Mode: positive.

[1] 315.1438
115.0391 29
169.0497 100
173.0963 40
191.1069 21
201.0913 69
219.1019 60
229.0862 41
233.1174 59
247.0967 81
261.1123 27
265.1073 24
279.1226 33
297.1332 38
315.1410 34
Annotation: Ion C15H23O7+, likely [M+H]+ of C15H22O7; structure open. Eluted at 4.5 min.
Fragment ions: 115.0391 = C5H7O3+; 169.0497 = C8H9O4+; 173.0963 = C12H13O+; 191.1069 = C12H15O2+; 201.0913 = C13H13O2+; 219.1019 = C13H15O3+ (loss of C2H8O4); 229.0862 = C14H13O3+ (loss of CH10O4); 233.1174 = C14H17O3+ (loss of CH6O4); 247.0967 = C14H15O4+ (loss of CH8O3); 261.1123 = C15H17O4+ (loss of 3 H2O); 265.1073 = C14H17O5+ (loss of CH6O2); 279.1226 = C15H19O5+ (loss of 2 H2O); 297.1332 = C15H21O6+ (loss of H2O); 315.1410 = precursor

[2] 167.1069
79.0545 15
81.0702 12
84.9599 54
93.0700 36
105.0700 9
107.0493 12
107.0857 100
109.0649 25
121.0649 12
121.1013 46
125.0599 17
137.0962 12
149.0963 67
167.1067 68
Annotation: Composition C10H15O2+; not identified further. Eluted at 4.5 min.
Fragment ions: 79.0545 = C6H7+ (loss of C4H8O2); 81.0702 = C6H9+ (loss of C4H6O2); 93.0700 = C7H9+ (loss of C3H6O2); 105.0700 = C8H9+ (loss of C2H6O2); 107.0493 = C7H7O+ (loss of C3H8O); 107.0857 = C8H11+ (loss of C2H4O2); 109.0649 = C7H9O+ (loss of C3H6O); 121.0649 = C8H9O+ (loss of C2H6O); 121.1013 = C9H13+ (loss of CH2O2); 125.0599 = C7H9O2+ (loss of C3H6); 137.0962 = C9H13O+ (loss of CH2O); 149.0963 = C10H13O+ (loss of H2O); 167.1067 = precursor

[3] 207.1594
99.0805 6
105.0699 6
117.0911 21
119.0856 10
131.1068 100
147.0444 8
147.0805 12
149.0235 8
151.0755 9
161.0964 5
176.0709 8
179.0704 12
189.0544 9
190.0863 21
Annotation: Ion C10H23O4+, likely [M+H]+ of C10H22O4; structure open. Class: Organooxygen compounds. Eluted at 4.5 min.
Fragment ions: 99.0805 = C6H11O+; 105.0699 = C8H9+; 117.0911 = C6H13O2+ (loss of C4H10O2); 119.0856 = C9H11+ (loss of CH12O4); 131.1068 = C7H15O2+ (loss of C3H8O2)

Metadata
Source given for the study: environmental samples
Acquired on: Q Exactive
Preparation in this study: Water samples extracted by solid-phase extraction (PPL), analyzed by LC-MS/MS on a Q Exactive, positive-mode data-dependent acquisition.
Setting: coral reef, Moorea
Material: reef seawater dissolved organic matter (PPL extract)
Extract: solid-phase extraction (PPL)
Title: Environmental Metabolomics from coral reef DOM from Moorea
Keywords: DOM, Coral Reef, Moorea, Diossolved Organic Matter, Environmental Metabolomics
